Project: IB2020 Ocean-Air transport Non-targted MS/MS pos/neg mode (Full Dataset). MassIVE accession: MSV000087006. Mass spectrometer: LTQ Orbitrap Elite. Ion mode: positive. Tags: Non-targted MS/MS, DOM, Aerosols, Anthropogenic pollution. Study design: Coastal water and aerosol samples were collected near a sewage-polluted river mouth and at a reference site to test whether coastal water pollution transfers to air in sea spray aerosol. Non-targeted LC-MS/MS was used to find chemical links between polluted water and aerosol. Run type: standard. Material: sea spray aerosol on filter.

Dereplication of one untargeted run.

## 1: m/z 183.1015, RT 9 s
105.0331 100 C7H5O+ (C3H10O2 lost)
123.0796 8 C8H11O+ (C2H4O2 lost)
137.0584 5 C8H9O2+ (C2H6O lost)
137.0953 6 C9H13O+ (CH2O2 lost)
165.0906 5 C10H13O2+ (H2O lost)
183.1037 20
Interpretation: Ion C10H15O3+, likely [M+H]+ of C10H14O3; structure open. Confidence 0.96.

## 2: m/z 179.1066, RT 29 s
66.0395 3
80.0553 3
92.9297 3
109.1005 4 C8H13+ (C3H2O2 lost)
133.0286 5
133.1013 4 C10H13+ (CH2O2 lost)
134.0693 3
135.0806 5 C9H11O+ (C2H4O lost)
137.0597 5 C8H9O2+ (C3H6 lost)
137.0959 16 C9H13O+ (C2H2O lost)
151.0390 5
151.0754 10 C9H11O2+ (C2H4 lost)
151.1115 6 C10H15O+ (CO lost)
155.0824 3
161.0597 9
161.0961 9 C11H13O+ (H2O lost)
164.0501 3
179.1061 100 C11H15O2+ precursor
Interpretation: Composition C11H15O2+; not identified further. Confidence 0.98.
Possible structures for C11H14O2 [M+H]+ (probability): CC12CCC(=O)C=C1CCCC2=O 0.16; 2,2,6-trimethyl-3a,4-dihydro-3H-pentalene-1,5-dione, CC1=C2C(=O)C(C)(C)CC2CC1=O 0.03; none of these 0.81

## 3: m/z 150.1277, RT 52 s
91.0538 51 C7H7+ (C3H9N lost)
105.9627 6
119.0852 82 C9H11+ (CH5N lost)
150.1274 100 C10H16N+ precursor
Interpretation: Composition C10H16N+; not identified further. Class: Benzene and substituted derivatives. Confidence 1.00.

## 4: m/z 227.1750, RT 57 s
100.1116 63 C6H14N+
209.1642 44 C12H21N2O+ (H2O lost)
227.1747 100 C12H23N2O2+ precursor
Interpretation: Composition C12H23N2O2+; not identified further. Confidence 1.00.

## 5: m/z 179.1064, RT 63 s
53.0388 1 C4H5+
57.9506 1
60.0590 1
91.0543 3 C7H7+ (C4H8O2 lost)
95.0267 1
95.0854 2 C7H11+ (C4H4O2 lost)
103.0329 1
109.0646 3 C7H9O+ (C4H6O lost)
119.0489 1 C8H7O+ (C3H8O lost)
119.0854 4 C9H11+ (C2H4O2 lost)
120.0882 2
121.0645 4 C8H9O+ (C3H6O lost)
123.0800 3 C8H11O+ (C3H4O lost)
125.8808 2
133.1009 8 C10H13+ (CH2O2 lost)
135.0796 2 C9H11O+ (C2H4O lost)
137.0597 5 C8H9O2+ (C3H6 lost)
137.0955 25 C9H13O+ (C2H2O lost)
141.8176 2
151.0390 3
151.0752 5 C9H11O2+ (C2H4 lost)
151.1116 4 C10H15O+ (CO lost)
155.9741 9
161.0585 7
161.0953 11 C11H13O+ (H2O lost)
161.1317 2
175.9152 1
179.1058 100 C11H15O2+ precursor
Interpretation: Composition C11H15O2+; not identified further. Confidence 1.00.

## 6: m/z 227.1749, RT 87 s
100.1116 62 C6H14N+
123.0796 3 C8H11O+
209.1643 40 C12H21N2O+ (H2O lost)
227.1747 100 C12H23N2O2+ precursor
Interpretation: Composition C12H23N2O2+; not identified further. Confidence 1.00.

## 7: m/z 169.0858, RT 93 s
61.0227 2
76.0594 2
81.0696 7 C6H9+ (C3H4O3 lost)
86.9922 2
87.1084 2
95.0848 5 C7H11+ (C2H2O3 lost)
101.0788 2
109.0643 44 C7H9O+ (C2H4O2 lost)
111.0070 2 C5H3O3+ (C4H10 lost)
111.0434 8 C6H7O2+ (C3H6O lost)
123.0801 40 C8H11O+ (CH2O2 lost)
125.0592 2 C7H9O2+ (C2H4O lost)
127.0378 3 C6H7O3+ (C3H6 lost)
127.0750 18 C7H11O2+ (C2H2O lost)
141.0542 9 C7H9O3+ (C2H4 lost)
141.0907 9 C8H13O2+ (CO lost)
151.0373 2
151.0750 20 C9H11O2+ (H2O lost)
153.1404 2
169.0850 100 C9H13O3+ precursor
Interpretation: Composition C9H13O3+; not identified further. Confidence 1.00.

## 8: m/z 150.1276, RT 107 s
91.0537 53 C7H7+ (C3H9N lost)
116.9656 21
119.0850 81 C9H11+ (CH5N lost)
139.9816 16
150.1271 100 C10H16N+ precursor
Interpretation: Composition C10H16N+; not identified further. Class: Benzene and substituted derivatives. Confidence 1.00.

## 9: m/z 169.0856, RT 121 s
70.0644 2
74.0380 2
76.0817 2
81.0695 9 C6H9+ (C3H4O3 lost)
83.0254 2
85.9675 2
109.0643 44 C7H9O+ (C2H4O2 lost)
111.0434 11 C6H7O2+ (C3H6O lost)
113.0585 4 C6H9O2+ (C3H4O lost)
123.0800 35 C8H11O+ (CH2O2 lost)
127.0747 17 C7H11O2+ (C2H2O lost)
141.0535 8 C7H9O3+ (C2H4 lost)
141.0900 8 C8H13O2+ (CO lost)
143.9352 2
151.0752 17 C9H11O2+ (H2O lost)
169.0848 100 C9H13O3+ precursor
Interpretation: Ion C9H13O3+, likely [M+H]+ of C9H12O3; structure open. Confidence 0.85.
Possible structures for C9H12O3 [M+H]+ (probability): 3-methyl-2-(3-oxobutyl)-2H-furan-5-one, CC(=O)CCC1OC(=O)C=C1C 0.13; 3,5-dimethyl-5-(2-oxopropyl)furan-2-one, CC(=O)CC1(C)C=C(C)C(=O)O1 0.04; 8-oxaspiro[4.5]decane-7,9-dione, O=C1CC2(CCCC2)CC(=O)O1 0.03; none of these 0.80

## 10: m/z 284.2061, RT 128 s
89.0592 35 C4H9O2+
107.0695 5 C4H11O3+
133.0854 62 C6H13O3+
151.0953 9 C6H15O4+
177.1110 12
195.1221 6 C8H19O5+ (C4H11NO lost)
239.1481 100 C10H23O6+ (C2H7N lost)
Interpretation: Ion C12H30NO6+, likely [M+NH4]+ of C12H26O6; structure open. Class: Organooxygen compounds. Confidence 0.90.
Possible structures for C12H26O6 [M+NH4]+ (probability): 3,6,9,12,15-Pentaoxaheptadecan-1-ol, CCOCCOCCOCCOCCOCCO 0.51; none of these 0.49

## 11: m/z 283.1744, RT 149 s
89.0593 100 C4H9O2+ (piece *CCOCCO)
107.0698 8
133.0856 75 C6H13O3+ (piece *CCOCCOCCO)
177.1119 15 C8H17O4+ (piece *CCOCCOCCOCCO)
239.1495 4
283.1760 6 C12H27O7+ precursor
Interpretation: [M+H]+, C12H26O7, OCCOCCOCCOCCOCCOCCO, Hexaethylene glycol [level 2]. Class: Organooxygen compounds.

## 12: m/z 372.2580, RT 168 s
89.0592 65 C4H9O2+
133.0854 100 C6H13O3+
177.1116 25 C8H17O4+
239.1480 6 C10H23O6+
283.1736 8 C12H27O7+ (C4H11NO lost)
327.2004 40 C14H31O8+ (C2H7N lost)
Interpretation: Ion C16H38NO8+, likely [M+NH4]+ of C16H34O8; structure open. Class: Organooxygen compounds. Confidence 0.95.
Possible structures for C16H34O8 [M+NH4]+ (probability): CCOCCOCCOCCOCCOCCOCCOCCO 0.20; none of these 0.80
